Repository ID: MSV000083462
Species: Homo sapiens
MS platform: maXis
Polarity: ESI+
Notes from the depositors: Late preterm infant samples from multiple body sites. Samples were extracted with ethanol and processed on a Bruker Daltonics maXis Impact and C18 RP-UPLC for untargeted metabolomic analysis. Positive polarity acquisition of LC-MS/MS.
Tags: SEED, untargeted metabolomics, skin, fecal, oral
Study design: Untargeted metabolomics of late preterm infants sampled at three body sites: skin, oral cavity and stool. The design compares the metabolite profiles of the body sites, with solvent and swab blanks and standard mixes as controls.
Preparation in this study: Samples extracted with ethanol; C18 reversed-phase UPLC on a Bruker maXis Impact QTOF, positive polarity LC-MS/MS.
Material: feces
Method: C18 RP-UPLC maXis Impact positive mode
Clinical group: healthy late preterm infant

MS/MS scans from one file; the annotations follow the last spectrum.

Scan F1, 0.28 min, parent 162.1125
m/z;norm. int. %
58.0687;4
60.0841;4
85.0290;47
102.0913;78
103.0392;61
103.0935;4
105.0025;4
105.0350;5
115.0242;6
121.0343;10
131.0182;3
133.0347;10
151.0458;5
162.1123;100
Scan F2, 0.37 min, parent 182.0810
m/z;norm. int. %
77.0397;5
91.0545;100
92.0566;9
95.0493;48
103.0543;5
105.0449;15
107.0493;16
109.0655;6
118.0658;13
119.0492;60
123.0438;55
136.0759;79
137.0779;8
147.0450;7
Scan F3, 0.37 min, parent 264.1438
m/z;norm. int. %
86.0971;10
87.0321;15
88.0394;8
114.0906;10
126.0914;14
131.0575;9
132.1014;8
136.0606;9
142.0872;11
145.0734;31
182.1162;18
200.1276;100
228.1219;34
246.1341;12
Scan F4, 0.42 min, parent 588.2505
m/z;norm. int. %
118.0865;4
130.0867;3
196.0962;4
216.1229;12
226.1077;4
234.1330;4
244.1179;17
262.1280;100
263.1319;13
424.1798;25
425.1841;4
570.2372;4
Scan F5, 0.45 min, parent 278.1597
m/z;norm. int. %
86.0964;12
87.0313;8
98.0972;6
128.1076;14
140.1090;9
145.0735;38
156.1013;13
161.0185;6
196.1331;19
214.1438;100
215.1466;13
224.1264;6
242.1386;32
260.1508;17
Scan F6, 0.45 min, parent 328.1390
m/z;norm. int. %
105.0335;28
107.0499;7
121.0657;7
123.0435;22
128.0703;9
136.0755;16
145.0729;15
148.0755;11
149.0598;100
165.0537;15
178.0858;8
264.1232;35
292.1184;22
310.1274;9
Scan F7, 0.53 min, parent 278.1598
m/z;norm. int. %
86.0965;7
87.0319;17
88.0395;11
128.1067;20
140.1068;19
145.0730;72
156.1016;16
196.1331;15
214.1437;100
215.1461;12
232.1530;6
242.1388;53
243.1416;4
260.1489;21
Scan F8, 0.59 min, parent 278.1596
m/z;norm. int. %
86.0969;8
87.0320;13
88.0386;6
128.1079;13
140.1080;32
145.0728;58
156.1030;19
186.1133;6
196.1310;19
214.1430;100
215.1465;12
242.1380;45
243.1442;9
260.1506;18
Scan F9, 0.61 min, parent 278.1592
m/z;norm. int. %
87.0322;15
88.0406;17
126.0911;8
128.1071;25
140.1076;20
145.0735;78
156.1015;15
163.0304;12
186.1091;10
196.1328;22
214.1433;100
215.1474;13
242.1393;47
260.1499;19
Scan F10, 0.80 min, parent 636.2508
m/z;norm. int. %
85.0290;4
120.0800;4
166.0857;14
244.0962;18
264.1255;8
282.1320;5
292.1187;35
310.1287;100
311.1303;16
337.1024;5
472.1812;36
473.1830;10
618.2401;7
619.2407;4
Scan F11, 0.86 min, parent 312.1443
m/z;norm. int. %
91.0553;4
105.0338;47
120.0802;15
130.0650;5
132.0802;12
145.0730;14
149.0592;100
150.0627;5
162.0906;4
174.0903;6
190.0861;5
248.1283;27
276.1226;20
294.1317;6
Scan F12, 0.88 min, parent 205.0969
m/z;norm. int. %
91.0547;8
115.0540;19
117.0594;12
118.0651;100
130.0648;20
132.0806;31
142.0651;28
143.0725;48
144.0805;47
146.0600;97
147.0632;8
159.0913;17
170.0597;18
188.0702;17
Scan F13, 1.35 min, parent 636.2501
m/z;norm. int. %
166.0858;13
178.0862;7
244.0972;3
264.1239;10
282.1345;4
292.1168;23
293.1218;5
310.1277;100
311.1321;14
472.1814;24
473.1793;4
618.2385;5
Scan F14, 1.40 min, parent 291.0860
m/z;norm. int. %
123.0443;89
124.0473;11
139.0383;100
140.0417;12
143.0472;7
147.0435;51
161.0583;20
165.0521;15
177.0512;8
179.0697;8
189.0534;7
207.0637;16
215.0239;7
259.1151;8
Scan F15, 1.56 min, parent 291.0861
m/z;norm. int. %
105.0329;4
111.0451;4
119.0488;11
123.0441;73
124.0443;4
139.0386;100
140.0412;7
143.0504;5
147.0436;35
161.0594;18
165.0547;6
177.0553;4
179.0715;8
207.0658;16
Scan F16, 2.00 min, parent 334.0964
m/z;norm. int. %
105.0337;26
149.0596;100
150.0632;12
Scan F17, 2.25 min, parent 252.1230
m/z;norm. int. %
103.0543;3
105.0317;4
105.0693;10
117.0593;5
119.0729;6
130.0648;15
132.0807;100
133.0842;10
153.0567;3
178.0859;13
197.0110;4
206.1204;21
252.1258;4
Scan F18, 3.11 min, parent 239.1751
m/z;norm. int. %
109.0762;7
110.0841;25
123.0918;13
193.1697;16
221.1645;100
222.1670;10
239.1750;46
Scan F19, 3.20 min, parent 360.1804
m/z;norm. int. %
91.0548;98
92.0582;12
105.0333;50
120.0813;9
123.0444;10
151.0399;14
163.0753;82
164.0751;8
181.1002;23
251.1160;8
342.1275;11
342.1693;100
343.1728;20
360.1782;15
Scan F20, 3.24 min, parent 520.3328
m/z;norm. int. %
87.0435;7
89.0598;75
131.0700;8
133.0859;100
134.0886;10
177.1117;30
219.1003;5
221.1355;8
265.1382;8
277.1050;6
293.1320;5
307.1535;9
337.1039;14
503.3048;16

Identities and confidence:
F1 (162.1125): Ion formula C7H16NO3+; adduct and structure open.
Assigned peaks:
- 85.0290 C4H5O2+
- 102.0913 C5H12NO+
- 103.0392 C4H7O3+
- 162.1123 C7H16NO3+ precursor
F2 (182.0810): Putatively Tyrosine (C9H11NO3, [M+H]+): NC(Cc1ccc(O)cc1)C(=O)O.
Assigned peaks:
- 91.0545 C7H7+ benzyl/tropylium
- 95.0493 C6H7O+
- 103.0543 C8H7+
- 107.0493 C7H7O+ hydroxybenzyl
- 109.0655 C7H9O+
- 118.0658 C8H8N+
- 119.0492 C8H7O+
- 123.0438 C7H7O2+
- 136.0759 C8H10NO+ tyrosine immonium
F3 (264.1438): C11H22NO6+; most likely C11H21NO6 as [M+H]+. No structure assigned.
Assigned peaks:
- 86.0971 C5H12N+
- 88.0394 C3H6NO2+
- 114.0906 C6H12NO+
- 126.0914 C7H12NO+
- 132.1014 C6H14NO2+
- 136.0606 C4H10NO4+
- 142.0872 C7H12NO2+
- 200.1276 C10H18NO3+
- 228.1219 C11H18NO4+
- 246.1341 C11H20NO5+
Chance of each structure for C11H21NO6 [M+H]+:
- CC(C)C(NCC1(O)OC(C)C(O)C1O)C(=O)O (in silico) 0.08
- CC(C)C(NCC(=O)C(O)C(O)C(C)O)C(=O)O (in silico) 0.07
- none of these 0.85
F4 (588.2505): C23H42NO16+; most likely C23H41NO16 as [M+H]+. No structure assigned.
Assigned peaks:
- 118.0865 C5H12NO2+
- 216.1229 C10H18NO4+
- 234.1330 C10H20NO5+
- 244.1179 C11H18NO5+
- 262.1280 C11H20NO6+
- 424.1798 C17H30NO11+
F5 (278.1597): C12H24NO6+; most likely C12H23NO6 as [M+H]+. No structure assigned.
Assigned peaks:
- 86.0964 C5H12N+
- 98.0972 C6H12N+
- 128.1076 C7H14NO+
- 156.1013 C8H14NO2+
- 196.1331 C11H18NO2+
- 214.1438 C11H20NO3+
- 242.1386 C12H20NO4+
F6 (328.1390): C15H22NO7+; most likely C15H21NO7 as [M+H]+. No structure assigned.
Assigned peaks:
- 105.0335 C7H5O+
- 107.0499 C7H7O+
- 121.0657 C8H9O+
- 123.0435 C7H7O2+
- 128.0703 C6H10NO2+
- 136.0755 C8H10NO+
- 148.0755 C9H10NO+
- 149.0598 C9H9O2+
- 165.0537 C9H9O3+
- 178.0858 C10H12NO2+
- 264.1232 C14H18NO4+
- 292.1184 C15H18NO5+
- 310.1274 C15H20NO6+
F7 (278.1598): C12H24NO6+; most likely C12H23NO6 as [M+H]+. No structure assigned.
Assigned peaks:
- 86.0965 C5H12N+
- 88.0395 C3H6NO2+
- 128.1067 C7H14NO+
- 140.1068 C8H14NO+
- 156.1016 C8H14NO2+
- 196.1331 C11H18NO2+
- 214.1437 C11H20NO3+
- 242.1388 C12H20NO4+
- 260.1489 C12H22NO5+
F8 (278.1596): C12H24NO6+; most likely C12H23NO6 as [M+H]+. No structure assigned.
Assigned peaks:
- 86.0969 C5H12N+
- 88.0386 C3H6NO2+
- 186.1133 C9H16NO3+
- 214.1430 C11H20NO3+
- 242.1380 C12H20NO4+
F9 (278.1592): C12H24NO6+; most likely C12H23NO6 as [M+H]+. No structure assigned.
Assigned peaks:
- 126.0911 C7H12NO+
- 128.1071 C7H14NO+
- 140.1076 C8H14NO+
- 156.1015 C8H14NO2+
- 196.1328 C11H18NO2+
- 214.1433 C11H20NO3+
- 242.1393 C12H20NO4+
- 260.1499 C12H22NO5+
F10 (636.2508): C27H42NO16+; most likely C27H41NO16 as [M+H]+. No structure assigned.
Assigned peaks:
- 120.0800 C8H10N+
- 166.0857 C9H12NO2+
- 244.0962 C14H14NO3+
- 292.1187 C15H18NO5+
- 310.1287 C15H20NO6+
- 472.1812 C21H30NO11+
- 618.2401 C27H40NO15+
F11 (312.1443): C15H22NO6+; most likely C15H21NO6 as [M+H]+. No structure assigned.
Assigned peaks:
- 105.0338 C7H5O+
- 120.0802 C8H10N+
- 130.0650 C9H8N+
- 132.0802 C9H10N+
- 149.0592 C9H9O2+
- 162.0906 C10H12NO+
- 174.0903 C11H12NO+
- 190.0861 C11H12NO2+
- 248.1283 C14H18NO3+
- 276.1226 C15H18NO4+
F12 (205.0969): Tryptophan, C11H12N2O2, [M+H]+, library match (level 2). SMILES NC(Cc1c[nH]c2ccccc12)C(=O)O.
Assigned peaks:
- 91.0547 C7H7+
- 115.0540 C9H7+
- 118.0651 C8H8N+
- 130.0648 C9H8N+ indolylmethyl (quinolinium)
- 132.0806 C9H10N+
- 142.0651 C10H8N+
- 143.0725 C10H9N+•
- 144.0805 C10H10N+
- 146.0600 C9H8NO+
- 159.0913 C10H11N2+ tryptophan immonium
- 170.0597 C11H8NO+
- 188.0702 C11H10NO2+
F13 (636.2501): C27H42NO16+; most likely C27H41NO16 as [M+H]+. No structure assigned.
Assigned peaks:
- 166.0858 C9H12NO2+
- 178.0862 C10H12NO2+
- 264.1239 C14H18NO4+
- 292.1168 C15H18NO5+
- 310.1277 C15H20NO6+
- 472.1814 C21H30NO11+
- 473.1793 C25H29O9+
- 618.2385 C27H40NO15+
F14 (291.0860): epicatechin, C15H14O6, [M+H]+, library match (level 2). SMILES Oc1cc(O)c2c(c1)OC(c1ccc(O)c(O)c1)C(O)C2 The isomer 3`,4,4`,5,7-Pentahydroxyflavan (Oc1cc(O)c2c(c1)OC(c1ccc(O)c(O)c1)CC2O) fits about as well.
Assigned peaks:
- 123.0443 C7H7O2+
- 139.0383 C7H7O3+
- 147.0435 C9H7O2+
- 179.0697 C10H11O3+
F15 (291.0861): Putatively epicatechin (C15H14O6, [M+H]+): Oc1cc(O)c2c(c1)OC(c1ccc(O)c(O)c1)C(O)C2 Ambiguous: 3`,4,4`,5,7-Pentahydroxyflavan (Oc1cc(O)c2c(c1)OC(c1ccc(O)c(O)c1)CC2O) fits too.
Assigned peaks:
- 119.0488 C8H7O+
- 123.0441 C7H7O2+
- 139.0386 C7H7O3+
- 147.0436 C9H7O2+
- 161.0594 C10H9O2+
- 165.0547 C9H9O3+
- 177.0553 C10H9O3+
- 207.0658 C11H11O4+
F16 (334.0964): No annotation.
F17 (252.1230): C13H18NO4+; most likely C13H17NO4 as [M+H]+. No structure assigned.
Assigned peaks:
- 105.0693 C8H9+
- 130.0648 C9H8N+
- 132.0807 C9H10N+
- 178.0859 C10H12NO2+
- 252.1258 C13H18NO4+ precursor
Chance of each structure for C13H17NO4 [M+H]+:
- 2-[(2-ethoxy-2-oxoethyl)amino]-3-phenylpropanoic acid, CCOC(=O)CNC(Cc1ccccc1)C(=O)O 0.21
- none of these 0.79
F18 (239.1751): C13H23N2O2+; most likely C13H22N2O2 as [M+H]+. No structure assigned.
Assigned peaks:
- 109.0762 C6H9N2+
- 123.0918 C7H11N2+
- 193.1697 C12H21N2+
- 221.1645 C13H21N2O+
- 239.1750 C13H23N2O2+ precursor
F19 (360.1804): C20H26NO5+; most likely C20H25NO5 as [M+H]+. No structure assigned.
Assigned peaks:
- 91.0548 C7H7+
- 105.0333 C7H5O+
- 120.0813 C8H10N+
- 123.0444 C7H7O2+
- 163.0753 C10H11O2+
- 181.1002 C14H13+
- 342.1693 C20H24NO4+
- 360.1782 C20H26NO5+ precursor
Chance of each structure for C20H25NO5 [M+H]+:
- 2-[(dibenzylamino)methyl]oxane-2,3,4,5-tetrol, OC1COC(O)(CN(Cc2ccccc2)Cc2ccccc2)C(O)C1O 0.24
- 1-(dibenzylamino)-3,4,5,6-tetrahydroxyhexan-2-one, O=C(CN(Cc1ccccc1)Cc1ccccc1)C(O)C(O)C(O)CO 0.09
- CC1C(=O)OC2OC3(C)CCC4N(Cc5ccccc5)CCC1C24OO3 0.06
- 3-(dibenzylamino)-6-(hydroxymethyl)oxane-2,4,5-triol, OCC1OC(O)C(N(Cc2ccccc2)Cc2ccccc2)C(O)C1O 0.05
- none of these 0.56
F20 (520.3328): Best structure, with high confidence: undecaethylene glycol, OCCOCCOCCOCCOCCOCCOCCOCCOCCOCCOCCO (C22H46O12, [M+NH4]+).
Assigned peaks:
- 87.0435 C4H7O2+
- 89.0598 C4H9O2+
- 131.0700 C6H11O3+
- 133.0859 C6H13O3+
- 177.1117 C8H17O4+
- 503.3048 C22H47O12+
Chance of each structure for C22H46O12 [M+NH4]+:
- undecaethylene glycol, OCCOCCOCCOCCOCCOCCOCCOCCOCCOCCOCCO 0.93
- none of these 0.07
